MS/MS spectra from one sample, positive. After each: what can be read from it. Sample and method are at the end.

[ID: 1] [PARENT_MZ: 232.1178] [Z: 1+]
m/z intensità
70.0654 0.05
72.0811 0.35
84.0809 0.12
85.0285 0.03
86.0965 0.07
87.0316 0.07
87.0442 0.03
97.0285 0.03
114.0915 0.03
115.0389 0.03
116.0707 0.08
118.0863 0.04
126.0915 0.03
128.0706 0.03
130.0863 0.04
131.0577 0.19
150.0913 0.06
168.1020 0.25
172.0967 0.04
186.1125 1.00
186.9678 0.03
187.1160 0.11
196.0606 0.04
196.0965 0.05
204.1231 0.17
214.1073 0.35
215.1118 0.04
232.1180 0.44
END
The ion is C10H18NO5+. Confidence 0.99. tR 0.3 min.
Annotated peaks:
- m/z 232.1180 C10H18NO5+ precursor
- m/z 214.1073 C10H16NO4+
- m/z 204.1231 C9H18NO4+
- m/z 196.0965 C10H14NO3+
- m/z 186.1125 C9H16NO3+
- m/z 168.1020 C9H14NO2+
- m/z 150.0913 C9H12NO+
- m/z 130.0863 C6H12NO2+
- m/z 118.0863 C5H12NO2+
- m/z 116.0707 C5H10NO2+
- m/z 86.0965 C5H12N+
- m/z 84.0809 C5H10N+
- m/z 72.0811 C4H10N+
- m/z 70.0654 C4H8N+

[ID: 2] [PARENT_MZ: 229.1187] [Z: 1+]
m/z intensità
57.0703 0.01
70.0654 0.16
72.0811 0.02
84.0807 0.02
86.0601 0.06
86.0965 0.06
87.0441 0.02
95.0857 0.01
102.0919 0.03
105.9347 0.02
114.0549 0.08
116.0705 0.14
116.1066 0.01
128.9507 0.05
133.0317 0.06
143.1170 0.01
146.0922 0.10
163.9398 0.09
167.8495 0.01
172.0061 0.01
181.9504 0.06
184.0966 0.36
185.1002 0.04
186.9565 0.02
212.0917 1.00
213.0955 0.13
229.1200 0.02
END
C10H17N2O4+; most likely C10H16N2O4 as [M+H]+. No structure assigned. Class: Carboxylic acids and derivatives. Confidence 0.97. tR 0.6 min.
Possible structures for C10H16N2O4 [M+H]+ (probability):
- NC(=O)CCCC(=O)N1CCCC1C(=O)O (in silico) 22%
- CC(CC(N)=O)C(=O)N1CCCC1C(=O)O 4%
- none of these 74%
Annotated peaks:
- m/z 229.1200 C10H17N2O4+ precursor
- m/z 212.0917 C10H14NO4+
- m/z 184.0966 C9H14NO3+
- m/z 116.0705 C5H10NO2+
- m/z 114.0549 C5H8NO2+
- m/z 86.0965 C5H12N+
- m/z 86.0601 C4H8NO+
- m/z 70.0654 C4H8N+

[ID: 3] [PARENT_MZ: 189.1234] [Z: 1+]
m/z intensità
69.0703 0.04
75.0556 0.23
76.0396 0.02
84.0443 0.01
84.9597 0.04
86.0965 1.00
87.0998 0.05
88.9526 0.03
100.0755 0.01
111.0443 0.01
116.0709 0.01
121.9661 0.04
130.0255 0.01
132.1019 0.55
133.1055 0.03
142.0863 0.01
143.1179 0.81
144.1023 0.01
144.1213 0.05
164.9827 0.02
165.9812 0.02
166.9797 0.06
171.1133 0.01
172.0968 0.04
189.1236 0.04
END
C8H17N2O3+; most likely C8H16N2O3 as [M+H]+. No structure assigned. Class: Carboxylic acids and derivatives. Confidence 0.97. tR 0.6 min.
Possible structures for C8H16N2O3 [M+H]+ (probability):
- Gly-Ile, CCC(C)C(NC(=O)CN)C(=O)O 14%
- Gly-Leu, CC(C)CC(NC(=O)CN)C(=O)O 7%
- none of these 79%
Annotated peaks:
- m/z 189.1236 C8H17N2O3+ precursor
- m/z 143.1179 C7H15N2O+
- m/z 132.1019 C6H14NO2+
- m/z 86.0965 C5H12N+
- m/z 75.0556 C2H7N2O+

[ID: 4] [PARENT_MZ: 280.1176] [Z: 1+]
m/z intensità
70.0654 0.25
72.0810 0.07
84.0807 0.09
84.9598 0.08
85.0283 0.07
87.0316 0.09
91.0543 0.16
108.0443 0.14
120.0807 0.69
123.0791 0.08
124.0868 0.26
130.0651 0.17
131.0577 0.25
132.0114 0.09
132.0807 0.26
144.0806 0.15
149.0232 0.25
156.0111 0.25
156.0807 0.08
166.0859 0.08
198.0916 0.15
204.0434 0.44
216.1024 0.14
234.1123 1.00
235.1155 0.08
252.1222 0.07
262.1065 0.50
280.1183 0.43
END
The ion is C14H18NO5+. Class: Carboxylic acids and derivatives. Possibly formed in the source. Confidence 0.99. tR 0.5 min.
Annotated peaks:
- m/z 280.1183 C14H18NO5+ precursor
- m/z 262.1065 C14H16NO4+
- m/z 252.1222 C13H18NO4+
- m/z 234.1123 C13H16NO3+
- m/z 216.1024 C13H14NO2+
- m/z 198.0916 C13H12NO+
- m/z 166.0859 C9H12NO2+
- m/z 156.0807 C11H10N+
- m/z 149.0232 C8H5O3+
- m/z 144.0806 C10H10N+
- m/z 132.0807 C9H10N+
- m/z 130.0651 C9H8N+
- m/z 120.0807 C8H10N+
- m/z 108.0443 C6H6NO+
- m/z 91.0543 C7H7+
- m/z 85.0283 C4H5O2+
- m/z 84.0807 C5H10N+
- m/z 72.0810 C4H10N+
- m/z 70.0654 C4H8N+

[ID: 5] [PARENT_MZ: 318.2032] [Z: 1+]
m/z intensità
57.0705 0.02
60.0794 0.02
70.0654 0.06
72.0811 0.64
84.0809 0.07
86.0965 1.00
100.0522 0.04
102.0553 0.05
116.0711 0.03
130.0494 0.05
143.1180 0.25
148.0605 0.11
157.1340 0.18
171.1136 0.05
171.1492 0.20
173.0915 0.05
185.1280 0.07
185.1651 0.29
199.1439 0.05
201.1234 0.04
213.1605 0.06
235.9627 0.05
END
C14H28N3O5+; most likely C14H27N3O5 as [M+H]+. No structure assigned. Class: Polypeptides. Confidence 0.97. tR 0.5 min.
Annotated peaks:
- m/z 213.1605 C11H21N2O2+
- m/z 201.1234 C9H17N2O3+
- m/z 199.1439 C10H19N2O2+
- m/z 185.1651 C10H21N2O+
- m/z 185.1280 C9H17N2O2+
- m/z 173.0915 C7H13N2O3+
- m/z 171.1492 C9H19N2O+
- m/z 171.1136 C8H15N2O2+
- m/z 157.1340 C8H17N2O+
- m/z 148.0605 C5H10NO4+
- m/z 143.1180 C7H15N2O+
- m/z 130.0494 C5H8NO3+
- m/z 102.0553 C4H8NO2+
- m/z 86.0965 C5H12N+
- m/z 84.0809 C5H10N+
- m/z 72.0811 C4H10N+
- m/z 70.0654 C4H8N+

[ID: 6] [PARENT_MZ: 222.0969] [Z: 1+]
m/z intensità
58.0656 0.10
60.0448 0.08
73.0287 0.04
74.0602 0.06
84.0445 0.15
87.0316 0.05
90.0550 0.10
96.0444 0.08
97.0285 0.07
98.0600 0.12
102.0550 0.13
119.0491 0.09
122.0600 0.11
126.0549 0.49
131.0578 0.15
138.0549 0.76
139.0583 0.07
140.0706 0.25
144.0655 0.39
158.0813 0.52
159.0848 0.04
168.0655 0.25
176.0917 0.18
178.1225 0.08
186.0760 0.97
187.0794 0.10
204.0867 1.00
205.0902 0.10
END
C8H16NO6+; most likely C8H15NO6 as [M+H]+. No structure assigned. Class: Organooxygen compounds. Confidence 0.99. tR 0.3 min.
Possible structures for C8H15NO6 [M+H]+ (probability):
- N-Acetyl-D-Mannosamine, CC(=O)NC(C=O)C(O)C(O)C(O)CO 11%
- N-acetylglucosamine, CC(=O)NC1C(O)OC(CO)C(O)C1O 10%
- CN(C=O)C1C(O)OC(CO)C(O)C1O 4%
- none of these 75%
Annotated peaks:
- m/z 204.0867 C8H14NO5+
- m/z 186.0760 C8H12NO4+
- m/z 176.0917 C7H14NO4+
- m/z 168.0655 C8H10NO3+
- m/z 158.0813 C7H12NO3+
- m/z 144.0655 C6H10NO3+
- m/z 140.0706 C7H10NO2+
- m/z 138.0549 C7H8NO2+
- m/z 126.0549 C6H8NO2+
- m/z 122.0600 C7H8NO+
- m/z 102.0550 C4H8NO2+
- m/z 98.0600 C5H8NO+
- m/z 97.0285 C5H5O2+
- m/z 96.0444 C5H6NO+
- m/z 90.0550 C3H8NO2+
- m/z 84.0445 C4H6NO+
- m/z 74.0602 C3H8NO+
- m/z 73.0287 C3H5O2+
- m/z 60.0448 C2H6NO+
- m/z 58.0656 C3H8N+

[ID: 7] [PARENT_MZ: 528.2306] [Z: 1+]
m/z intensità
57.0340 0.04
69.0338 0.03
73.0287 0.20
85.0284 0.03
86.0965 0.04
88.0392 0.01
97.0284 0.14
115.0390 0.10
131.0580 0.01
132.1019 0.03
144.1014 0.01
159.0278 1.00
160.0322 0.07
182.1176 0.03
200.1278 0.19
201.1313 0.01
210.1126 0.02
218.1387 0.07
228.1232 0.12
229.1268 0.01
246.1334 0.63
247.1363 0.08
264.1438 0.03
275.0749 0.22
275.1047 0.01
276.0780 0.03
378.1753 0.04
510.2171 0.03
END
The ion is C21H38NO14+. Confidence 0.90. tR 0.4 min.
Annotated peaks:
- m/z 275.0749 C11H15O8+
- m/z 246.1334 C11H20NO5+
- m/z 228.1232 C11H18NO4+
- m/z 218.1387 C10H20NO4+
- m/z 200.1278 C10H18NO3+
- m/z 159.0278 C6H7O5+
- m/z 115.0390 C5H7O3+
- m/z 97.0284 C5H5O2+
- m/z 86.0965 C5H12N+
- m/z 73.0287 C3H5O2+
- m/z 57.0340 C3H5O+

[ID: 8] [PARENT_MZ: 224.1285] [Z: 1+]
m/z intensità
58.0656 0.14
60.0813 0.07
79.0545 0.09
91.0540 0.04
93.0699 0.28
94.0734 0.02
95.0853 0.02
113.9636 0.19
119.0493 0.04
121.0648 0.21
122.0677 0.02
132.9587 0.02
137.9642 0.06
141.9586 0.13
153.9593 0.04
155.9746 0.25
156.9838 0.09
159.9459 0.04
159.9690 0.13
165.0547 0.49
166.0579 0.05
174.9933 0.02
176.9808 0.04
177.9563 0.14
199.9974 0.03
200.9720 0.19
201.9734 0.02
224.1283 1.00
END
The ion is C12H18NO3+. Confidence 1.00. tR 0.7 min.
Annotated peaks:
- m/z 224.1283 C12H18NO3+ precursor
- m/z 165.0547 C9H9O3+
- m/z 121.0648 C8H9O+
- m/z 119.0493 C8H7O+
- m/z 95.0853 C7H11+
- m/z 93.0699 C7H9+
- m/z 91.0540 C7H7+
- m/z 79.0545 C6H7+
- m/z 60.0813 C3H10N+
- m/z 58.0656 C3H8N+

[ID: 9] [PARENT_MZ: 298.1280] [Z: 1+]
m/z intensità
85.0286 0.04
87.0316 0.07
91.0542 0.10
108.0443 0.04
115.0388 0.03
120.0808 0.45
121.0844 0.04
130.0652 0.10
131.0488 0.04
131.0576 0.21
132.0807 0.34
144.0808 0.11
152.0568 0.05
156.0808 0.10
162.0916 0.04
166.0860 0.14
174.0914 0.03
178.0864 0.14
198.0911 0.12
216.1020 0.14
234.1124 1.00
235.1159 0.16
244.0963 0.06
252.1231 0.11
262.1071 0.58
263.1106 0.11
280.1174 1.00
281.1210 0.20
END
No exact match. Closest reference: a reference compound, O=CC(NC(Cc1ccccc1)C(=O)O)C(O)C(O)C(O)CO ([M+H]+ 328.1391), shifted by -30.0106 (-CH2O). Ion C14H20NO6+, neutral C14H19NO6. The link is tentative. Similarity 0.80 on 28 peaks. tR 0.5 min.
Annotated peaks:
- m/z 280.1174 C14H18NO5+
- m/z 262.1071 C14H16NO4+
- m/z 252.1231 C13H18NO4+
- m/z 244.0963 C14H14NO3+
- m/z 234.1124 C13H16NO3+
- m/z 216.1020 C13H14NO2+
- m/z 198.0911 C13H12NO+
- m/z 178.0864 C10H12NO2+
- m/z 174.0914 C11H12NO+
- m/z 166.0860 C9H12NO2+
- m/z 162.0916 C10H12NO+
- m/z 156.0808 C11H10N+
- m/z 144.0808 C10H10N+
- m/z 132.0807 C9H10N+
- m/z 131.0488 C9H7O+
- m/z 130.0652 C9H8N+
- m/z 120.0808 C8H10N+
- m/z 91.0542 C7H7+
- m/z 85.0286 C4H5O2+

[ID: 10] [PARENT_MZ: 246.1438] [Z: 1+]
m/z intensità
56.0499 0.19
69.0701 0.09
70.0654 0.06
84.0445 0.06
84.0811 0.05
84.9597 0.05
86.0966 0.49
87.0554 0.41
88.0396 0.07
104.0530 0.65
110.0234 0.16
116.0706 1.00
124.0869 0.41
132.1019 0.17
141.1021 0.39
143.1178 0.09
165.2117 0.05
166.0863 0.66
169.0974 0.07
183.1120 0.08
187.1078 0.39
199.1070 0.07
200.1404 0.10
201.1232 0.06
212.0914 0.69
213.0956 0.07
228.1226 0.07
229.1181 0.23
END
C10H20N3O4+; most likely C10H19N3O4 as [M+H]+. No structure assigned. Confidence 0.99. tR 0.6 min.
Possible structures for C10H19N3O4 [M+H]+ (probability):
- Asparaginyl-Isoleucine, CCC(C)C(NC(=O)C(N)CC(N)=O)C(=O)O 7%
- Asn-Leu, CC(C)CC(NC(=O)C(N)CC(N)=O)C(=O)O 5%
- none of these 88%
Annotated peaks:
- m/z 229.1181 C10H17N2O4+
- m/z 201.1232 C9H17N2O3+
- m/z 200.1404 C9H18N3O2+
- m/z 199.1070 C9H15N2O3+
- m/z 187.1078 C8H15N2O3+
- m/z 183.1120 C9H15N2O2+
- m/z 169.0974 C8H13N2O2+
- m/z 166.0863 C9H12NO2+
- m/z 143.1178 C7H15N2O+
- m/z 141.1021 C7H13N2O+
- m/z 132.1019 C6H14NO2+
- m/z 124.0869 C6H10N3+
- m/z 116.0706 C5H10NO2+
- m/z 110.0234 C5H4NO2+
- m/z 88.0396 C3H6NO2+
- m/z 87.0554 C3H7N2O+
- m/z 86.0966 C5H12N+
- m/z 84.0811 C5H10N+
- m/z 84.0445 C4H6NO+
- m/z 70.0654 C4H8N+
- m/z 69.0701 C5H9+
- m/z 56.0499 C3H6N+

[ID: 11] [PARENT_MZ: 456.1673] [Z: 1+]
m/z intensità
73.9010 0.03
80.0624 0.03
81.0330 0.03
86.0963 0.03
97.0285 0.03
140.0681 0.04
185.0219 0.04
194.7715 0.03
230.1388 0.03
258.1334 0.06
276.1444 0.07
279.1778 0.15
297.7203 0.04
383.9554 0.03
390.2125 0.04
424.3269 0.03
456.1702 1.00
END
No annotation. tR 0.5 min.

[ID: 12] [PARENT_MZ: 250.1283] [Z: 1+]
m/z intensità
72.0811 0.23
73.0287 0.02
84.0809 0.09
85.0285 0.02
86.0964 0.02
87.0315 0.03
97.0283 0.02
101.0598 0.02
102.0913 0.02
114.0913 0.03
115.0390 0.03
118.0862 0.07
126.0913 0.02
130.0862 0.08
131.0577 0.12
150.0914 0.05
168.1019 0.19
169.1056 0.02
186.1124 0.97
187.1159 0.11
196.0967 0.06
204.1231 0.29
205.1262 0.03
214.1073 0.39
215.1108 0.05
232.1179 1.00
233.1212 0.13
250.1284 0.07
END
C10H20NO6+; most likely C10H19NO6 as [M+H]+. No structure assigned. Class: Carboxylic acids and derivatives. Confidence 0.99. tR 0.3 min.
Possible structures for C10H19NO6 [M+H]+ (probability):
- CC(C)C(NCC1(O)OCC(O)C1O)C(=O)O (in silico) 14%
- CC(C)C(NCC(=O)C(O)C(O)CO)C(=O)O 13%
- O=C(O)CCCCNCC1(O)OCC(O)C1O 4%
- none of these 69%
Annotated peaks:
- m/z 250.1284 C10H20NO6+ precursor
- m/z 232.1179 C10H18NO5+
- m/z 214.1073 C10H16NO4+
- m/z 204.1231 C9H18NO4+
- m/z 196.0967 C10H14NO3+
- m/z 186.1124 C9H16NO3+
- m/z 168.1019 C9H14NO2+
- m/z 150.0914 C9H12NO+
- m/z 130.0862 C6H12NO2+
- m/z 118.0862 C5H12NO2+
- m/z 84.0809 C5H10N+
- m/z 72.0811 C4H10N+

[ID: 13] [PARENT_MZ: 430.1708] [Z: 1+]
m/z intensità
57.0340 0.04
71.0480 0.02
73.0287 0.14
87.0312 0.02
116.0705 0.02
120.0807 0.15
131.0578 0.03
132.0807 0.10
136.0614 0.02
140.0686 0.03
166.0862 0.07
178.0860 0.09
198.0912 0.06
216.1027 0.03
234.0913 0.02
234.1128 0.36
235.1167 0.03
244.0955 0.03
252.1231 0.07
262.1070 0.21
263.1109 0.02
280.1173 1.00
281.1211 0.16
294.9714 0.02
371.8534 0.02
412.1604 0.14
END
The ion is C19H28NO10+. Confidence 0.98. tR 0.6 min.
Annotated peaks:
- m/z 412.1604 C19H26NO9+
- m/z 280.1173 C14H18NO5+
- m/z 262.1070 C14H16NO4+
- m/z 252.1231 C13H18NO4+
- m/z 234.1128 C13H16NO3+
- m/z 198.0912 C13H12NO+
- m/z 178.0860 C10H12NO2+
- m/z 166.0862 C9H12NO2+
- m/z 132.0807 C9H10N+
- m/z 120.0807 C8H10N+
- m/z 73.0287 C3H5O2+

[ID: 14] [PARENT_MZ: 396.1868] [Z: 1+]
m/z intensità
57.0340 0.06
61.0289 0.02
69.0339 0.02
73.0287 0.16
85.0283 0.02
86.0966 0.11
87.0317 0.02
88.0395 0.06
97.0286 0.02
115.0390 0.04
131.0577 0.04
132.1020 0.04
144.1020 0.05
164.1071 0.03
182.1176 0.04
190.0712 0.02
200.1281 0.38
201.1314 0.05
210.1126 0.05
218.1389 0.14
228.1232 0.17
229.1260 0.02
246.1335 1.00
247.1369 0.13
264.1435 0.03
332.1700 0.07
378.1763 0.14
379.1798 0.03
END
Ion formula probably C16H30NO10+. Confidence 0.81. tR 0.4 min.
Annotated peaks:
- m/z 378.1763 C16H28NO9+
- m/z 332.1700 C15H26NO7+
- m/z 246.1335 C11H20NO5+
- m/z 228.1232 C11H18NO4+
- m/z 218.1389 C10H20NO4+
- m/z 210.1126 C11H16NO3+
- m/z 200.1281 C10H18NO3+
- m/z 182.1176 C10H16NO2+
- m/z 144.1020 C7H14NO2+
- m/z 132.1020 C6H14NO2+
- m/z 88.0395 C3H6NO2+
- m/z 86.0966 C5H12N+
- m/z 73.0287 C3H5O2+
- m/z 57.0340 C3H5O+

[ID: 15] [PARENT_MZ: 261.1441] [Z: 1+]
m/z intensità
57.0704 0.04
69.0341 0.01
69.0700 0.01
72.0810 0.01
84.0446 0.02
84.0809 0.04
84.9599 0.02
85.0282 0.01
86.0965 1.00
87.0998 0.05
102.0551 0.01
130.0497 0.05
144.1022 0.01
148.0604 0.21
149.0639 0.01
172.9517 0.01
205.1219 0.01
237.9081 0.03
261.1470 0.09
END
[M+H]+ of Leu-Glu (C11H20N2O5); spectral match. CC(C)CC(N)C(=O)NC(CCC(=O)O)C(=O)O The isomer Isoleucylglutamate (CCC(C)C(N)C(=O)NC(CCC(=O)O)C(=O)O) fits about as well. Compound class: Organic acids and derivatives / Carboxylic acids and derivatives. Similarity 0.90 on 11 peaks. tR 0.4 min.
Annotated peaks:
- m/z 261.1470 C11H21N2O5+ precursor
- m/z 148.0604 C5H10NO4+
- m/z 130.0497 C5H8NO3+
- m/z 102.0551 C4H8NO2+
- m/z 86.0965 C5H12N+
- m/z 85.0282 C4H5O2+
- m/z 84.0809 C5H10N+
- m/z 84.0446 C4H6NO+
- m/z 72.0810 C4H10N+
- m/z 69.0700 C5H9+
- m/z 57.0704 C4H9+

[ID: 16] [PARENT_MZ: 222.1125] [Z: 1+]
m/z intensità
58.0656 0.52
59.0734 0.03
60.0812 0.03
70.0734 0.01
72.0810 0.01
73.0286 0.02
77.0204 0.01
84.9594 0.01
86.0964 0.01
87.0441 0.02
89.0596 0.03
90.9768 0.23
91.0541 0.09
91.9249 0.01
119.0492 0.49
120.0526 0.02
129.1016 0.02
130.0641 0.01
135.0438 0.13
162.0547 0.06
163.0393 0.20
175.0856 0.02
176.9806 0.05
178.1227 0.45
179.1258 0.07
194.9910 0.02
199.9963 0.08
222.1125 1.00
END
The ion is C12H16NO3+. Confidence 1.00. tR 0.5 min.
Possible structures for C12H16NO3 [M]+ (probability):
- C[N+](C)(C)CC(=O)c1ccc(C(=O)O)cc1 (in silico) 9%
- C[N+](C)(C)C(C(=O)O)C(=O)c1ccccc1 (in silico) 7%
- none of these 84%
Annotated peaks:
- m/z 222.1125 C12H16NO3+ precursor
- m/z 178.1227 C11H16NO+
- m/z 163.0393 C9H7O3+
- m/z 162.0547 C9H8NO2+
- m/z 135.0438 C8H7O2+
- m/z 119.0492 C8H7O+
- m/z 91.0541 C7H7+
- m/z 87.0441 C4H7O2+
- m/z 73.0286 C3H5O2+
- m/z 60.0812 C3H10N+
- m/z 58.0656 C3H8N+

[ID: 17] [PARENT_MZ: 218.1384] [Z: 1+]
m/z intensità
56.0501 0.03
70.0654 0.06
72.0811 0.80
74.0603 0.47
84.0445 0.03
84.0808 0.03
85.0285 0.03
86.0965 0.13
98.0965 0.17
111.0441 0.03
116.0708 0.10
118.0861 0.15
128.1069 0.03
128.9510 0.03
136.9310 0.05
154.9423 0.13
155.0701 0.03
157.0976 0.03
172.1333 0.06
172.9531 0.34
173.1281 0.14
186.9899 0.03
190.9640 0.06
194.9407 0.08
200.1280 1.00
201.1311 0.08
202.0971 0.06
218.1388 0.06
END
The ion is C10H20NO4+. Confidence 1.00. tR 0.4 min.
Annotated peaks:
- m/z 218.1388 C10H20NO4+ precursor
- m/z 200.1280 C10H18NO3+
- m/z 172.1333 C9H18NO2+
- m/z 118.0861 C5H12NO2+
- m/z 116.0708 C5H10NO2+
- m/z 98.0965 C6H12N+
- m/z 86.0965 C5H12N+
- m/z 74.0603 C3H8NO+
- m/z 72.0811 C4H10N+
- m/z 70.0654 C4H8N+

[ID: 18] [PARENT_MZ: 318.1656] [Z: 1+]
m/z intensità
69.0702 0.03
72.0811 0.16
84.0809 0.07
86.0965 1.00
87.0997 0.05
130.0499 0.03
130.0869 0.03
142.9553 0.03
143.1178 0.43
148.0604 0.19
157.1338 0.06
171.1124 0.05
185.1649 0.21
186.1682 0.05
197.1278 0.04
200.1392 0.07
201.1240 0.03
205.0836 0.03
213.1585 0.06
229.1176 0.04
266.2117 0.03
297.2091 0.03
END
C13H24N3O6+; most likely C13H23N3O6 as [M+H]+. No structure assigned. Class: Polypeptides. Confidence 0.97. tR 0.6 min.
Annotated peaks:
- m/z 229.1176 C10H17N2O4+
- m/z 213.1585 C11H21N2O2+
- m/z 200.1392 C9H18N3O2+
- m/z 185.1649 C10H21N2O+
- m/z 171.1124 C8H15N2O2+
- m/z 157.1338 C8H17N2O+
- m/z 148.0604 C5H10NO4+
- m/z 143.1178 C7H15N2O+
- m/z 86.0965 C5H12N+
- m/z 84.0809 C5H10N+
- m/z 72.0811 C4H10N+

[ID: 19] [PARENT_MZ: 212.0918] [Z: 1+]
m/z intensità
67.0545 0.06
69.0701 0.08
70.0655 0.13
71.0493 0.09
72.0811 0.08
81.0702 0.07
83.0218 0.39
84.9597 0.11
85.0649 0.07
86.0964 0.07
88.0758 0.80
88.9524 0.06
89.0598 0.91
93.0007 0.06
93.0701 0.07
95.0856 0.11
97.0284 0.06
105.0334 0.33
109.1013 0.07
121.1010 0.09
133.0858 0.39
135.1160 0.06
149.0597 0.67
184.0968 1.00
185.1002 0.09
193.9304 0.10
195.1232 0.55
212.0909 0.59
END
The ion is C10H14NO4+. Confidence 0.95. tR 0.6 min.
Possible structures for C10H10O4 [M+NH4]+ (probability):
- 2-(3-hydroxy-2,3-dihydro-1-benzofuran-5-yl)acetic acid, O=C(O)Cc1ccc2c(c1)C(O)CO2 7%
- 1-(1,3-benzodioxol-5-yl)-2-hydroxypropan-1-one, CC(O)C(=O)c1ccc2c(c1)OCO2 3%
- none of these 90%
Annotated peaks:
- m/z 212.0909 C10H14NO4+ precursor
- m/z 184.0968 C9H14NO3+
- m/z 149.0597 C9H9O2+
- m/z 121.1010 C9H13+
- m/z 109.1013 C8H13+
- m/z 105.0334 C7H5O+
- m/z 97.0284 C5H5O2+
- m/z 95.0856 C7H11+
- m/z 93.0701 C7H9+
- m/z 89.0598 C4H9O2+
- m/z 88.0758 C4H10NO+
- m/z 85.0649 C5H9O+
- m/z 81.0702 C6H9+
- m/z 72.0811 C4H10N+
- m/z 71.0493 C4H7O+
- m/z 70.0655 C4H8N+
- m/z 69.0701 C5H9+
- m/z 67.0545 C5H7+

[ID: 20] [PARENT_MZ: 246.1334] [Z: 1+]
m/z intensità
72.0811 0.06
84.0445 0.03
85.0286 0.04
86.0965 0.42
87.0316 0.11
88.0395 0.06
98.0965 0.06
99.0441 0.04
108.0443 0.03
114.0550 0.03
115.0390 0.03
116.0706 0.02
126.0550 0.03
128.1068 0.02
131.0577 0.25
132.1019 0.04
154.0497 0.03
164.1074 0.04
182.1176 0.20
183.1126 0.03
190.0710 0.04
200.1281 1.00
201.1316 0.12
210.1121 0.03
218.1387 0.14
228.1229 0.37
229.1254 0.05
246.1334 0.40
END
The ion is C11H20NO5+. Class: Carboxylic acids and derivatives. Confidence 1.00. tR 0.4 min.
Annotated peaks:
- m/z 246.1334 C11H20NO5+ precursor
- m/z 228.1229 C11H18NO4+
- m/z 218.1387 C10H20NO4+
- m/z 200.1281 C10H18NO3+
- m/z 182.1176 C10H16NO2+
- m/z 132.1019 C6H14NO2+
- m/z 98.0965 C6H12N+
- m/z 88.0395 C3H6NO2+
- m/z 86.0965 C5H12N+
- m/z 72.0811 C4H10N+

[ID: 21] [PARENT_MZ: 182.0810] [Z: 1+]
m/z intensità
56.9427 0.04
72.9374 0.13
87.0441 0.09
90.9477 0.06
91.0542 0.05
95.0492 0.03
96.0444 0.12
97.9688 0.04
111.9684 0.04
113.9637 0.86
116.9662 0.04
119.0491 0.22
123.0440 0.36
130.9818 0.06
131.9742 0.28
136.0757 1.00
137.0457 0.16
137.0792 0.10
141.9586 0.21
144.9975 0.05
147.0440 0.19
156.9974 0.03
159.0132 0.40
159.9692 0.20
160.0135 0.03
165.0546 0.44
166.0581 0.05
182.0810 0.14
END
[M+H]+ of C9H11NO3: Tyrosine, NC(Cc1ccc(O)cc1)C(=O)O. Class: Carboxylic acids and derivatives. Confidence 0.93. tR 0.3 min.
Possible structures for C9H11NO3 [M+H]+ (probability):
- Tyrosine, NC(Cc1ccc(O)cc1)C(=O)O 93%
- none of these 7%
Annotated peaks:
- m/z 182.0810 C9H12NO3+ precursor
- m/z 165.0546 C9H9O3+
- m/z 147.0440 C9H7O2+
- m/z 136.0757 C8H10NO+ tyrosine immonium
- m/z 123.0440 C7H7O2+
- m/z 119.0491 C8H7O+
- m/z 96.0444 C5H6NO+
- m/z 91.0542 C7H7+ benzyl/tropylium
- m/z 87.0441 C4H7O2+

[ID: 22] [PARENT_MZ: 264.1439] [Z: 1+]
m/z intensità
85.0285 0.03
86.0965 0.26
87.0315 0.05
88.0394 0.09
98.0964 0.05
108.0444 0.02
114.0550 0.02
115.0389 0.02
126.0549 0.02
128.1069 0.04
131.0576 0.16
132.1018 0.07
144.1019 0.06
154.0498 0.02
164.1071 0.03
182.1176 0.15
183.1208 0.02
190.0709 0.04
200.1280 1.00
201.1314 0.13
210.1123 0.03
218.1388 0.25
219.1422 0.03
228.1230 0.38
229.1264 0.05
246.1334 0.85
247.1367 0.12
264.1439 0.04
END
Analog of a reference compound (CC(C)CC(NC(C=O)C(O)C(O)C(O)CO)C(=O)O); mass difference -30.0106, -CH2O. Formula C11H21NO6, [M+H]+. The formula is firmer than the structure. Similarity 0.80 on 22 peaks. tR 0.4 min.
Annotated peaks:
- m/z 264.1439 C11H22NO6+ precursor
- m/z 246.1334 C11H20NO5+
- m/z 228.1230 C11H18NO4+
- m/z 218.1388 C10H20NO4+
- m/z 210.1123 C11H16NO3+
- m/z 200.1280 C10H18NO3+
- m/z 190.0709 C7H12NO5+
- m/z 182.1176 C10H16NO2+
- m/z 164.1071 C10H14NO+
- m/z 144.1019 C7H14NO2+
- m/z 132.1018 C6H14NO2+
- m/z 128.1069 C7H14NO+
- m/z 126.0549 C6H8NO2+
- m/z 114.0550 C5H8NO2+
- m/z 98.0964 C6H12N+
- m/z 88.0394 C3H6NO2+
- m/z 86.0965 C5H12N+
- m/z 85.0285 C4H5O2+

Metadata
Organism: Mus musculus
Instrument: Q Exactive
Preparation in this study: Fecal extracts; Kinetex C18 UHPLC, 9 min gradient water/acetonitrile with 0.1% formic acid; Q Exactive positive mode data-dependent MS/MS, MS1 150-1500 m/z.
Study design: Male C57BL/6N mice were exposed to five days of sleep disruption followed by recovery sleep, and fecal metabolomes were compared with control mice at baseline and at days 2 and 4 of recovery. The study asks whether sleep disruption changes the fecal metabolome and microbiome.
Material: feces
Method: C18 UHPLC, Q Exactive, positive mode
Strain: C57BL/6N
Data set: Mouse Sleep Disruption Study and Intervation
